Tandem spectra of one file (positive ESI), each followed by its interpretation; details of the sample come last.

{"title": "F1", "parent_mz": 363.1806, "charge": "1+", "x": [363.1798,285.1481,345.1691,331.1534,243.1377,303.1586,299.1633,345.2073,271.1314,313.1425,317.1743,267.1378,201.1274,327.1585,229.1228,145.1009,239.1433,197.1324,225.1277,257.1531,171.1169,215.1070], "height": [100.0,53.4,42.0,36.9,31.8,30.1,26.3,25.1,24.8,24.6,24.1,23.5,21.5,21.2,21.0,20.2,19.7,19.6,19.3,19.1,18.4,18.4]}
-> Ion C20H27O6+, likely [M+H]+ of C20H26O6; structure open. Confidence 0.88. Retention time: 8.5 min.
Peak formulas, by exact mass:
145.1009 C11H13+
171.1169 C13H15+
197.1324 C15H17+
201.1274 C14H17O+
215.1070 C14H15O2+
225.1277 C16H17O+
229.1228 C15H17O2+
239.1433 C17H19O+
243.1377 C16H19O2+
257.1531 C17H21O2+
267.1378 C18H19O2+ loss of C2H8O4
285.1481 C18H21O3+ loss of C2H6O3
299.1633 C19H23O3+ loss of CH2O2 + H2O
303.1586 C18H23O4+ loss of C2H4O2
313.1425 C19H21O4+ loss of CH6O2
317.1743 C19H25O4+ loss of CH2O2
327.1585 C20H23O4+ loss of 2 H2O
331.1534 C19H23O5+ loss of CH4O
345.1691 C20H25O5+ loss of H2O
363.1798 precursor

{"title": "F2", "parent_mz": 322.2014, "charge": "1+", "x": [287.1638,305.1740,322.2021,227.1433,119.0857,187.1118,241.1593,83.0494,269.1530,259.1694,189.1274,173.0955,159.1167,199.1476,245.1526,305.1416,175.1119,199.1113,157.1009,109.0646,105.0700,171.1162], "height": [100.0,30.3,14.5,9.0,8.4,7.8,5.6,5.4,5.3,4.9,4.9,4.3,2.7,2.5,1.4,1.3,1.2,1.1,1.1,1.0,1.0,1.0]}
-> Ion C18H28NO4+, likely [M+NH4]+ of C18H24O4; structure open. Confidence 0.99. Retention time: 8.5 min.
Peak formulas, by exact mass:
83.0494 C5H7O+
119.0857 C9H11+
173.0955 C12H13O+
187.1118 C13H15O+
189.1274 C13H17O+
227.1433 C16H19O+ loss of C2H9NO3
241.1593 C17H21O+ loss of CH7NO3
259.1694 C17H23O2+ loss of CH5NO2
269.1530 C18H21O2+ loss of 2 H2O + NH3
287.1638 C18H23O3+ loss of H2O + NH3
305.1740 C18H25O4+ loss of NH3
322.2021 precursor
Candidates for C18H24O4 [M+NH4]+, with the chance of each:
CC1=CC(=O)C(C)(CCC(=O)O)C2C3CC4CC12CC4(C)O3, p=0.14
CC(C=CC1(O)C(C)=C(C2CC2)C(=O)CC1(C)C)=CC(=O)O, p=0.13
C=CCC1=C(C)C(O)(C=CC(C)=CC(=O)O)C(C)(C)CC1=O, p=0.06
CC12CCC34CC3(CC(=O)O)C(=O)CCC4C1(C)CCC2=O, p=0.06
none of these, p=0.61

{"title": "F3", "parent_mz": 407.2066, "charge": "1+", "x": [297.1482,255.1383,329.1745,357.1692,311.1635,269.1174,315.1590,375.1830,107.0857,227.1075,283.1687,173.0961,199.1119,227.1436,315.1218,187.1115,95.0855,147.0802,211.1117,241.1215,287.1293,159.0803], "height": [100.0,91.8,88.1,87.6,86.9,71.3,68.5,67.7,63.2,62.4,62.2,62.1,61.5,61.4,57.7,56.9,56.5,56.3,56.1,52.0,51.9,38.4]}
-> Ion C22H31O7+, likely [M+H]+ of C22H30O7; structure open. Likely class: Prenol lipids. Confidence 0.92. Retention time: 8.5 min.
Peak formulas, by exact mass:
95.0855 C7H11+
107.0857 C8H11+
147.0802 C10H11O+
159.0803 C11H11O+
173.0961 C12H13O+
187.1115 C13H15O+
199.1119 C14H15O+
211.1117 C15H15O+
227.1075 C15H15O2+
227.1436 C16H19O+
241.1215 C16H17O2+
255.1383 C17H19O2+
283.1687 C19H23O2+
287.1293 C17H19O4+
297.1482 C19H21O3+
311.1635 C20H23O3+ loss of C2H8O4
315.1590 C19H23O4+ loss of C3H8O3
329.1745 C20H25O4+ loss of C2H6O3
357.1692 C21H25O5+ loss of CH6O2

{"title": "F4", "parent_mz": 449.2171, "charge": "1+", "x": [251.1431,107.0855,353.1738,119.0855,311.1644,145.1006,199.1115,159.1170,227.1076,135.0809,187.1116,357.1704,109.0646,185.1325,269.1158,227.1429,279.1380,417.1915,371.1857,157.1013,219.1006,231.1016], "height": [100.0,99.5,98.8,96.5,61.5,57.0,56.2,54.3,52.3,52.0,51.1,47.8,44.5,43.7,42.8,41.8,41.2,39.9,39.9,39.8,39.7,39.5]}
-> Ion C24H33O8+, likely [M+H]+ of C24H32O8; structure open. Confidence 0.83. Retention time: 8.5 min.
Peak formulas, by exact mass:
107.0855 C8H11+
109.0646 C7H9O+
119.0855 C9H11+
135.0809 C9H11O+
145.1006 C11H13+
157.1013 C12H13+
159.1170 C12H15+
185.1325 C14H17+
187.1116 C13H15O+
199.1115 C14H15O+
219.1006 C13H15O3+
227.1076 C15H15O2+
227.1429 C16H19O+
231.1016 C14H15O3+
251.1431 C18H19O+
311.1644 C20H23O3+
353.1738 C22H25O4+ loss of C2H8O4
357.1704 C21H25O5+ loss of C3H8O3
371.1857 C22H27O5+ loss of C2H6O3
417.1915 C23H29O7+ loss of CH4O

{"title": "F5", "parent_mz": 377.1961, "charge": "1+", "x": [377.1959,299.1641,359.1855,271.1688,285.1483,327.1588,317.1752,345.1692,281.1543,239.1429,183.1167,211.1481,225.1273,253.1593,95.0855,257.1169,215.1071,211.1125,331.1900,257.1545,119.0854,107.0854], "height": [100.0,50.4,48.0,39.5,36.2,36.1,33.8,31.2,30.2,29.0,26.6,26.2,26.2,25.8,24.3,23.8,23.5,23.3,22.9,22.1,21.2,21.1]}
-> Composition C21H29O6+; not identified further. Confidence 1.00. Retention time: 8.5 min.
Peak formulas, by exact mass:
95.0855 C7H11+
107.0854 C8H11+
119.0854 C9H11+
183.1167 C14H15+
211.1125 C15H15O+
211.1481 C16H19+
215.1071 C14H15O2+
225.1273 C16H17O+
239.1429 C17H19O+
253.1593 C18H21O+
257.1169 C16H17O3+
257.1545 C17H21O2+
271.1688 C18H23O2+
281.1543 C19H21O2+ loss of C2H8O4
285.1483 C18H21O3+ loss of C3H8O3
299.1641 C19H23O3+ loss of C2H6O3
317.1752 C19H25O4+ loss of C2H4O2
327.1588 C20H23O4+ loss of CH6O2
331.1900 C20H27O4+ loss of CH2O2
345.1692 C20H25O5+ loss of CH4O
359.1855 C21H27O5+ loss of H2O
377.1959 precursor

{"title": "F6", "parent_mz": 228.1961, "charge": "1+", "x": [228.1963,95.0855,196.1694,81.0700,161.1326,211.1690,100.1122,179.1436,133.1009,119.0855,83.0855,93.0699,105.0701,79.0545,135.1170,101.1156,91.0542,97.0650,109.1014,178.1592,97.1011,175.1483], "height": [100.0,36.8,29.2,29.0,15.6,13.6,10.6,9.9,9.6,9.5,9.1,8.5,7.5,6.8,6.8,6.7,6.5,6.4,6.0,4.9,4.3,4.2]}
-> Ion C13H26NO2+, likely [M+H]+ of C13H25NO2; structure open. Confidence 0.89. Retention time: 8.5 min.
Peak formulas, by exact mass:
79.0545 C6H7+
81.0700 C6H9+
83.0855 C6H11+
91.0542 C7H7+
93.0699 C7H9+
95.0855 C7H11+
97.0650 C6H9O+
97.1011 C7H13+
100.1122 C6H14N+
105.0701 C8H9+
109.1014 C8H13+
119.0855 C9H11+
133.1009 C10H13+ loss of C3H13NO2
135.1170 C10H15+ loss of C3H11NO2
161.1326 C12H17+ loss of CH9NO2
175.1483 C13H19+ loss of 2 H2O + NH3
178.1592 C12H20N+ loss of CH6O2
179.1436 C12H19O+ loss of CH7NO
196.1694 C12H22NO+ loss of CH4O
211.1690 C13H23O2+ loss of NH3
228.1963 precursor

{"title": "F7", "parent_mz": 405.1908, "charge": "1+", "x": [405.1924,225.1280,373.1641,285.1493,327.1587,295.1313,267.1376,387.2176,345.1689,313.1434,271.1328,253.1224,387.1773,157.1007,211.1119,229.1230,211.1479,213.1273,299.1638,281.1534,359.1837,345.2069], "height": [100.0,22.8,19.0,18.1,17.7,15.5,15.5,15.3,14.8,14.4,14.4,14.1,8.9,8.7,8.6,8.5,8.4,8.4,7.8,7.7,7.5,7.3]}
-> Composition C22H29O7+; not identified further. Confidence 1.00. Retention time: 8.6 min.
Peak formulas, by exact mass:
157.1007 C12H13+
211.1119 C15H15O+
211.1479 C16H19+
213.1273 C15H17O+
225.1280 C16H17O+
229.1230 C15H17O2+
253.1224 C17H17O2+
267.1376 C18H19O2+
271.1328 C17H19O3+
281.1534 C19H21O2+
285.1493 C18H21O3+
299.1638 C19H23O3+
313.1434 C19H21O4+ loss of C3H8O3
327.1587 C20H23O4+ loss of C2H6O3
345.1689 C20H25O5+ loss of C2H4O2
359.1837 C21H27O5+ loss of CH2O2
373.1641 C21H25O6+ loss of CH4O
405.1924 precursor

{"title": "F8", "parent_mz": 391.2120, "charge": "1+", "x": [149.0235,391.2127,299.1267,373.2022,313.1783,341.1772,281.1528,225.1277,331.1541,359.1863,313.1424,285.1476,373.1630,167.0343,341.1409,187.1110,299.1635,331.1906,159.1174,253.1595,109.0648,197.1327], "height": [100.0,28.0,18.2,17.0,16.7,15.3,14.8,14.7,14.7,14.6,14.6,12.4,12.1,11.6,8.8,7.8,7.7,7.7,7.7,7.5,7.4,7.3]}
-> Ion C22H31O6+, likely [M+H]+ of C22H30O6; structure open. Confidence 0.98. Retention time: 8.6 min.
Peak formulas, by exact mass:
109.0648 C7H9O+
149.0235 C8H5O3+
159.1174 C12H15+
167.0343 C8H7O4+
187.1110 C13H15O+
197.1327 C15H17+
225.1277 C16H17O+
253.1595 C18H21O+
281.1528 C19H21O2+
285.1476 C18H21O3+
299.1635 C19H23O3+ loss of C3H8O3
313.1424 C19H21O4+ loss of C3H10O2
313.1783 C20H25O3+ loss of C2H6O3
331.1541 C19H23O5+ loss of C3H8O
331.1906 C20H27O4+ loss of C2H4O2
359.1863 C21H27O5+ loss of CH4O
373.2022 C22H29O5+ loss of H2O
391.2127 precursor
Candidates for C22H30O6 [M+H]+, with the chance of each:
Neoquassin, COC1=CC(C)C2CC3OC(O)CC4C(C)=C(OC)C(=O)C(C2(C)C1=O)C34C, p=0.14
C=C1CC23CC1C(O)CC2C1(C=O)CCCC(C)(C(=O)OC)C1C3C(=O)OC, p=0.08
C=C1CC23CC1(O)CCC2C1(C=O)CCCC(C)(C(=O)OC)C1C3C(=O)OC, p=0.06
COC(=O)C12CCCC3(C(OC)OC1)C1C(O)c4occc4C(C)C1CCC23 (in silico), p=0.03
none of these, p=0.69

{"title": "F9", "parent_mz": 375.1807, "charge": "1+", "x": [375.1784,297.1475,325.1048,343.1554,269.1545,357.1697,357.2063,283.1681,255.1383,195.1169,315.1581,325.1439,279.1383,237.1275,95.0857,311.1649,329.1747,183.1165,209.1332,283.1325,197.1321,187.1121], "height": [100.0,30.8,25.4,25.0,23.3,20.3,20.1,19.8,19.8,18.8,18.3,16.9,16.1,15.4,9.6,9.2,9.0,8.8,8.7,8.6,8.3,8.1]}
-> Composition C21H27O6+; not identified further. Confidence 1.00. Retention time: 8.7 min.
Peak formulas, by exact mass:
95.0857 C7H11+
183.1165 C14H15+
187.1121 C13H15O+
195.1169 C15H15+
197.1321 C15H17+
209.1332 C16H17+
237.1275 C17H17O+
255.1383 C17H19O2+
269.1545 C18H21O2+
279.1383 C19H19O2+ loss of C2H8O4
283.1325 C18H19O3+ loss of C3H8O3
283.1681 C19H23O2+ loss of C2H4O4
297.1475 C19H21O3+ loss of C2H6O3
311.1649 C20H23O3+ loss of CH2O2 + H2O
315.1581 C19H23O4+ loss of C2H4O2
325.1439 C20H21O4+ loss of CH6O2
329.1747 C20H25O4+ loss of CH2O2
343.1554 C20H23O5+ loss of CH4O
357.1697 C21H25O5+ loss of H2O
375.1784 precursor

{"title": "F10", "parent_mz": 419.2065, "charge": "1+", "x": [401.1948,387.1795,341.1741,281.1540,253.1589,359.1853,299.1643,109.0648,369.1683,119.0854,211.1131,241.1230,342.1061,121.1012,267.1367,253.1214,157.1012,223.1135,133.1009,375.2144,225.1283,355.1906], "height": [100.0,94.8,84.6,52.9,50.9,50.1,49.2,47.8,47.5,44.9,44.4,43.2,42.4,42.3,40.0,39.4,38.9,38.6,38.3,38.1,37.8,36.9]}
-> Unassigned. Retention time: 8.7 min.

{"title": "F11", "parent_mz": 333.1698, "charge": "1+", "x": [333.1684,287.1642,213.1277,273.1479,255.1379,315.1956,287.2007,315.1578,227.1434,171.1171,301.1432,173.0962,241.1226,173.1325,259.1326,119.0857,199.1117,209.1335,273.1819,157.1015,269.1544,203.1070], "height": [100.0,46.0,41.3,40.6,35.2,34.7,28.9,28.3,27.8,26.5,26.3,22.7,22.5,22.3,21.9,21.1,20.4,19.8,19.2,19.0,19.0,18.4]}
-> Composition C19H25O5+; not identified further. Confidence 1.00. Retention time: 8.7 min.
Peak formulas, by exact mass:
119.0857 C9H11+
157.1015 C12H13+
171.1171 C13H15+
173.0962 C12H13O+
173.1325 C13H17+
199.1117 C14H15O+
203.1070 C13H15O2+
209.1335 C16H17+
213.1277 C15H17O+
227.1434 C16H19O+
241.1226 C16H17O2+ loss of C3H8O3
255.1379 C17H19O2+ loss of C2H6O3
259.1326 C16H19O3+ loss of C3H6O2
269.1544 C18H21O2+ loss of CH2O2 + H2O
273.1479 C17H21O3+ loss of C2H4O2
287.1642 C18H23O3+ loss of CH2O2
301.1432 C18H21O4+ loss of CH4O
315.1578 C19H23O4+ loss of H2O
333.1684 precursor

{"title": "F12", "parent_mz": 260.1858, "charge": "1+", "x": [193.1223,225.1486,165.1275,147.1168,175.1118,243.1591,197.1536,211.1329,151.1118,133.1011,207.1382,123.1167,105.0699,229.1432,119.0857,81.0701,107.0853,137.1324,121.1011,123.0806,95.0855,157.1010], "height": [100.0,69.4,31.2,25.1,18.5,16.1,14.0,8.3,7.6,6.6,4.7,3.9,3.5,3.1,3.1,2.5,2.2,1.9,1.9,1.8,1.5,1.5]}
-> Composition C13H26NO4+; not identified further. Confidence 1.00. Retention time: 8.8 min.
Peak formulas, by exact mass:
133.1011 C10H13+
147.1168 C11H15+
151.1118 C10H15O+
165.1275 C11H17O+ loss of C2H9NO3
175.1118 C12H15O+ loss of CH11NO3
193.1223 C12H17O2+ loss of CH9NO2
197.1536 C12H21O2+ loss of CH5NO2
207.1382 C13H19O2+ loss of 2 H2O + NH3
211.1329 C12H19O3+ loss of CH7NO
225.1486 C13H21O3+ loss of H2O + NH3
243.1591 C13H23O4+ loss of NH3

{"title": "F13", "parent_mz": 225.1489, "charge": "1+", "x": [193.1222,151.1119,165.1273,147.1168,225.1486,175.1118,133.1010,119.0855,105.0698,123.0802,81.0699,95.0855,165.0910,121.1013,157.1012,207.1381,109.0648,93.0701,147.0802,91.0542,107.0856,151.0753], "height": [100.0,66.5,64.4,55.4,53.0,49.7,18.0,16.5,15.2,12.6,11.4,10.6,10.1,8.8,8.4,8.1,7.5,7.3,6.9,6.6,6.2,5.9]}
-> Composition C13H21O3+; not identified further. Confidence 1.00. Retention time: 8.8 min.
Peak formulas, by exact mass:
81.0699 C6H9+
91.0542 C7H7+
93.0701 C7H9+
95.0855 C7H11+
105.0698 C8H9+
107.0856 C8H11+
109.0648 C7H9O+
119.0855 C9H11+
121.1013 C9H13+
123.0802 C8H11O+
133.1010 C10H13+ loss of C3H8O3
147.0802 C10H11O+ loss of C3H10O2
147.1168 C11H15+ loss of C2H6O3
151.0753 C9H11O2+ loss of C4H10O
151.1119 C10H15O+ loss of C3H6O2
157.1012 C12H13+ loss of CH8O3
165.0910 C10H13O2+ loss of C3H8O
165.1273 C11H17O+ loss of C2H4O2
175.1118 C12H15O+ loss of CH6O2
193.1222 C12H17O2+ loss of CH4O
207.1381 C13H19O2+ loss of H2O
225.1486 precursor

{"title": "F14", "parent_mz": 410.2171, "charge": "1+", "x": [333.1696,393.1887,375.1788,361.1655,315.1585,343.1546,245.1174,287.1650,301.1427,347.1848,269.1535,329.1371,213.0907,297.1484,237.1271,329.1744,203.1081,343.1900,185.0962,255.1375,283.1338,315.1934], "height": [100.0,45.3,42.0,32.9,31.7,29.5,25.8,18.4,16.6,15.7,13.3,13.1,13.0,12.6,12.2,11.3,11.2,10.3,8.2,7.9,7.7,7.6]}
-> Ion C21H32NO7+, likely [M+NH4]+ of C21H28O7; structure open. Confidence 0.94. Retention time: 8.8 min.
Peak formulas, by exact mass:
185.0962 C13H13O+
213.0907 C14H13O2+
245.1174 C15H17O3+
269.1535 C18H21O2+
283.1338 C18H19O3+
287.1650 C18H23O3+
297.1484 C19H21O3+
301.1427 C18H21O4+
315.1585 C19H23O4+ loss of C2H9NO3
329.1371 C19H21O5+ loss of C2H11NO2
329.1744 C20H25O4+ loss of CH7NO3
333.1696 C19H25O5+ loss of C2H7NO2
343.1546 C20H23O5+ loss of CH9NO2
347.1848 C20H27O5+ loss of CH5NO2
361.1655 C20H25O6+ loss of CH7NO
375.1788 C21H27O6+ loss of H2O + NH3

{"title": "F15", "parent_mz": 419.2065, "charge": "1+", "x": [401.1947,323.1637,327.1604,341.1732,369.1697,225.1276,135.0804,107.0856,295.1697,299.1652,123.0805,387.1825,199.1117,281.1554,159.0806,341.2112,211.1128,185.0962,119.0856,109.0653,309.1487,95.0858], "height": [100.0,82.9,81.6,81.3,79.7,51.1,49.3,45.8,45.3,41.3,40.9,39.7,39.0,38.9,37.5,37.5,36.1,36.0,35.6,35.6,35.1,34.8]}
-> Unassigned. Retention time: 8.8 min.

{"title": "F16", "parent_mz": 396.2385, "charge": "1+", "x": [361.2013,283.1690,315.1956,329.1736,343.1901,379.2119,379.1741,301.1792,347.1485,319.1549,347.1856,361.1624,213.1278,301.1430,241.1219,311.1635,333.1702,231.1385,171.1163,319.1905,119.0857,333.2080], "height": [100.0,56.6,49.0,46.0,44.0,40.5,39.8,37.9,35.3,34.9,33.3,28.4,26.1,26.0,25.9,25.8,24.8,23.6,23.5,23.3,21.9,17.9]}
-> Ion C21H34NO6+, likely [M+NH4]+ of C21H30O6; structure open. Confidence 0.97. Retention time: 8.8 min.
Peak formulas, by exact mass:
119.0857 C9H11+
171.1163 C13H15+
213.1278 C15H17O+
231.1385 C15H19O2+
283.1690 C19H23O2+
301.1430 C18H21O4+ loss of C3H13NO2
301.1792 C19H25O3+ loss of C2H9NO3
311.1635 C20H23O3+ loss of CH11NO3
315.1956 C20H27O3+ loss of CH7NO3
319.1549 C18H23O5+ loss of C3H11NO
319.1905 C19H27O4+ loss of C2H7NO2
329.1736 C20H25O4+ loss of CH9NO2
333.1702 C19H25O5+ loss of C2H9NO
343.1901 C21H27O4+ loss of 2 H2O + NH3
347.1856 C20H27O5+ loss of CH7NO
361.2013 C21H29O5+ loss of H2O + NH3
379.2119 C21H31O6+ loss of NH3

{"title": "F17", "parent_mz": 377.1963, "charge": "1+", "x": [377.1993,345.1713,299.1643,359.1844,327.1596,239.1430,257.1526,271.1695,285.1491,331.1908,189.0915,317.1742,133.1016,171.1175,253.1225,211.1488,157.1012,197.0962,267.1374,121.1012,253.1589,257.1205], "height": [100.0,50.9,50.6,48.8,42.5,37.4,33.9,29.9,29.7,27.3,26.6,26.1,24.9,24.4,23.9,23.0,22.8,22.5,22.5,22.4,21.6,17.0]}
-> No confident match or formula. Retention time: 8.8 min.

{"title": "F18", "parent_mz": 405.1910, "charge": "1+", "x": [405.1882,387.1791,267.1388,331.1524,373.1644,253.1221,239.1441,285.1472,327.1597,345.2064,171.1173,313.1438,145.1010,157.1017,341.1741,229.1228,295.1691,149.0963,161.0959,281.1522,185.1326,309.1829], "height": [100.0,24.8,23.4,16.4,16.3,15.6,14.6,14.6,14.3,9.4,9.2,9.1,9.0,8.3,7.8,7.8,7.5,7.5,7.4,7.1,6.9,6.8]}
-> Not annotated. Retention time: 8.8 min.

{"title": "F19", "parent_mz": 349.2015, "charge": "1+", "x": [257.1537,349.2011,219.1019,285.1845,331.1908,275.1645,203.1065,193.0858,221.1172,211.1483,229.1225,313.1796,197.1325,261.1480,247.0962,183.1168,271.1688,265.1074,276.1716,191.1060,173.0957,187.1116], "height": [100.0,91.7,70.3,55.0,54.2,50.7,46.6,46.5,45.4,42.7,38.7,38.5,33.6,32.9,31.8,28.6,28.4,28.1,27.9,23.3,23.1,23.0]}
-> Composition C20H29O5+; not identified further. Confidence 1.00. Retention time: 8.9 min.
Peak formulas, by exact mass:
173.0957 C12H13O+
183.1168 C14H15+
187.1116 C13H15O+
191.1060 C12H15O2+
193.0858 C11H13O3+
197.1325 C15H17+
203.1065 C13H15O2+
211.1483 C16H19+
219.1019 C13H15O3+
221.1172 C13H17O3+
229.1225 C15H17O2+
247.0962 C14H15O4+
257.1537 C17H21O2+ loss of C3H8O3
261.1480 C16H21O3+ loss of C4H8O2
265.1074 C14H17O5+ loss of C6H12
271.1688 C18H23O2+ loss of C2H6O3
275.1645 C17H23O3+ loss of C3H6O2
276.1716 C17H24O3+•
285.1845 C19H25O2+ loss of CH2O2 + H2O
313.1796 C20H25O3+ loss of 2 H2O
331.1908 C20H27O4+ loss of H2O
349.2011 precursor

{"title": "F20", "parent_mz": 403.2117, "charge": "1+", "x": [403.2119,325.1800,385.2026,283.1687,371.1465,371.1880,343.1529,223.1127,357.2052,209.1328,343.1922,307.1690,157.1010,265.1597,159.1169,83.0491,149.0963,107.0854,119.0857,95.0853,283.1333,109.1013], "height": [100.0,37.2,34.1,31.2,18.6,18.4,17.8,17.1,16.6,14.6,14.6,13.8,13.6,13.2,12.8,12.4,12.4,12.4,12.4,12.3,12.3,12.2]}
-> Composition C23H31O6+; not identified further. Confidence 0.98. Retention time: 8.9 min.
Peak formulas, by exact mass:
83.0491 C5H7O+
95.0853 C7H11+
107.0854 C8H11+
109.1013 C8H13+
119.0857 C9H11+
149.0963 C10H13O+
157.1010 C12H13+
159.1169 C12H15+
209.1328 C16H17+
223.1127 C16H15O+
265.1597 C19H21O+
283.1333 C18H19O3+
283.1687 C19H23O2+
307.1690 C21H23O2+ loss of C2H8O4
325.1800 C21H25O3+ loss of C2H6O3
343.1529 C20H23O5+ loss of C3H8O
343.1922 C21H27O4+ loss of C2H4O2
357.2052 C22H29O4+ loss of CH2O2
385.2026 C23H29O5+ loss of H2O
403.2119 precursor

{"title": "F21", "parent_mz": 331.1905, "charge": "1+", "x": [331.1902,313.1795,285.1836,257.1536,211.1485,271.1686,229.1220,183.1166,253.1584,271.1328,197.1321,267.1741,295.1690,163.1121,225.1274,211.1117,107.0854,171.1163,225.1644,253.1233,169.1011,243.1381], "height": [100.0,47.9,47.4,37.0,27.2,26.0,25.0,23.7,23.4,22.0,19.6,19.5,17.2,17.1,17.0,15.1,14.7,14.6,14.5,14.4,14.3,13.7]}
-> Composition C20H27O4+; not identified further. Confidence 1.00. Retention time: 8.9 min.
Peak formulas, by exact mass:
107.0854 C8H11+
163.1121 C11H15O+
169.1011 C13H13+
171.1163 C13H15+
183.1166 C14H15+
197.1321 C15H17+
211.1117 C15H15O+
211.1485 C16H19+
225.1274 C16H17O+
225.1644 C17H21+
229.1220 C15H17O2+
243.1381 C16H19O2+ loss of C4H8O2
253.1233 C17H17O2+ loss of C3H10O2
253.1584 C18H21O+ loss of C2H6O3
257.1536 C17H21O2+ loss of C3H6O2
267.1741 C19H23O+ loss of CH2O2 + H2O
271.1328 C17H19O3+ loss of C3H8O
271.1686 C18H23O2+ loss of C2H4O2
285.1836 C19H25O2+ loss of CH2O2
295.1690 C20H23O2+ loss of 2 H2O
313.1795 C20H25O3+ loss of H2O
331.1902 precursor

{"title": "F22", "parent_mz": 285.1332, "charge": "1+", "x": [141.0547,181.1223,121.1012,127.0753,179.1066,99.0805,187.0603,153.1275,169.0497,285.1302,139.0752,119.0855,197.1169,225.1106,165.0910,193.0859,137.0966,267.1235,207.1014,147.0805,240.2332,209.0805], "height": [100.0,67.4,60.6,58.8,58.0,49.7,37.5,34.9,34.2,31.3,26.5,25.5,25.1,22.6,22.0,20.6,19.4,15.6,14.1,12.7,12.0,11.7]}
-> Composition C14H21O6+; not identified further. Confidence 1.00. Retention time: 8.9 min.
Peak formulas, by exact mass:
99.0805 C6H11O+
119.0855 C9H11+
121.1012 C9H13+
127.0753 C7H11O2+
137.0966 C9H13O+
139.0752 C8H11O2+
141.0547 C7H9O3+
147.0805 C10H11O+
153.1275 C10H17O+
165.0910 C10H13O2+
169.0497 C8H9O4+
179.1066 C11H15O2+
181.1223 C11H17O2+
187.0603 C8H11O5+ loss of C6H10O
193.0859 C11H13O3+ loss of C3H8O3
197.1169 C11H17O3+ loss of C3H4O3
207.1014 C12H15O3+ loss of C2H6O3
209.0805 C11H13O4+ loss of C3H8O2
267.1235 C14H19O5+ loss of H2O
285.1302 precursor

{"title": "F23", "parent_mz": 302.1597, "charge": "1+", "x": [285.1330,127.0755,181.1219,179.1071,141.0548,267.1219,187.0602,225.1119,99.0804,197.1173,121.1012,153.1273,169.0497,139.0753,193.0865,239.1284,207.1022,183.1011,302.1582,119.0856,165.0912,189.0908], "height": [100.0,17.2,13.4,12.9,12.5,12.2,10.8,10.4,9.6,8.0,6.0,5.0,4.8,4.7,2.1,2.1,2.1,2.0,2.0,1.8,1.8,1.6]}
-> Ion C14H24NO6+, likely [M+NH4]+ of C14H20O6; structure open. Confidence 0.99. Retention time: 8.9 min.
Peak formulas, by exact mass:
99.0804 C6H11O+
121.1012 C9H13+
127.0755 C7H11O2+
139.0753 C8H11O2+
141.0548 C7H9O3+
153.1273 C10H17O+
169.0497 C8H9O4+
179.1071 C11H15O2+
181.1219 C11H17O2+
187.0602 C8H11O5+
197.1173 C11H17O3+
225.1119 C12H17O4+ loss of C2H7NO2
267.1219 C14H19O5+ loss of H2O + NH3
285.1330 C14H21O6+ loss of NH3
302.1582 precursor

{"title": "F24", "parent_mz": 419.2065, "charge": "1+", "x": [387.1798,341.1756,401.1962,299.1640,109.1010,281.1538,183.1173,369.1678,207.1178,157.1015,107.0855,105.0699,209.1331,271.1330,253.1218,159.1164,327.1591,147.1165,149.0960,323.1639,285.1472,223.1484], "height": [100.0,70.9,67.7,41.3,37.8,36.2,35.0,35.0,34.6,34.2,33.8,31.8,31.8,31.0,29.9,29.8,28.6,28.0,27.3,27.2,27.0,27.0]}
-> Not annotated. Retention time: 9.0 min.

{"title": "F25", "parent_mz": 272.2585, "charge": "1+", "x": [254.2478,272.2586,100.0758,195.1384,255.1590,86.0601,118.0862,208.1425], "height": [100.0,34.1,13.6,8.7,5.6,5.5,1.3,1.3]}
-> Ion C16H34NO2+, likely [M+H]+ of C16H33NO2; structure open. Confidence 0.80. Retention time: 9.0 min.
Peak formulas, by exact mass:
86.0601 C4H8NO+
100.0758 C5H10NO+
254.2478 C16H32NO+ loss of H2O
272.2586 precursor
Candidates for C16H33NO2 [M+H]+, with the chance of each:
CCCCCCCCCCCCN1CCOC(O)C1 (in silico), p=0.11
none of these, p=0.89

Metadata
Source given for the study: environmental samples
Mass spectrometer: Q Exactive
Extract: solid phase extraction (PPL), methanol
Method: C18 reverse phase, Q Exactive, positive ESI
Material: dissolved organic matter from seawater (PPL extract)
Title: Lab ETNP 2017 and 2018
Keywords: DOM, marine metabolomes
